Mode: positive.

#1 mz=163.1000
54.0343 30 C3H4N+
79.9744 5
80.0371 7
81.0450 14 C4H5N2+ loss of C4H6N2
91.0542 27
105.0333 11
121.0759 6 C7H9N2+ loss of CH2N2
122.0710 74 C6H8N3+ loss of C2H3N
123.0804 7
123.0912 13 C7H11N2+ loss of CN2
136.0868 25 C7H10N3+ loss of HCN
140.0821 14
147.0918 13
163.0975 100 precursor
Assignment: The ion is C8H11N4+. Estimated probability 0.92. Elutes at 701 s.

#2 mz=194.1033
54.0343 6 C3H4N+
81.0449 40 C4H5N2+
114.0661 100 C4H8N3O+ loss of C4H4N2
123.0665 16 C5H7N4+ loss of C3H5NO
152.0931 4 C6H10N5+ loss of C2H2O
153.0656 5
166.1092 63 C7H12N5+ loss of CO
194.1036 22 precursor
Assignment: The ion is C8H12N5O+. Estimated probability 0.96. Elutes at 696 s.

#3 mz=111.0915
55.0548 2 C4H7+ loss of C2H4N2
56.0499 1 C3H6N+ loss of C3H5N
65.9950 1
68.0098 1
69.0449 1 C3H5N2+ loss of C3H6
70.0654 18 C4H8N+ loss of C2H3N
71.0605 1 C3H7N2+ loss of C3H4
83.0493 3
83.0603 1 C4H7N2+ loss of C2H4
88.0041 3
94.0651 1 C6H8N+ loss of NH3
97.0097 1
111.0916 100 precursor
Assignment: The ion is C6H11N2+. Estimated probability 1.00. Elutes at 686 s.

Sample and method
Sample origin: Homo sapiens
Mass spectrometer: Q Exactive
Preparation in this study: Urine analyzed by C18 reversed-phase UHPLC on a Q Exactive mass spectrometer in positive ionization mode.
Method: C18 RP-UHPLC positive mode, Q Exactive
Clinical group: type 1 diabetes
Material: urine
Project: SEED Grants - - Urine
Repository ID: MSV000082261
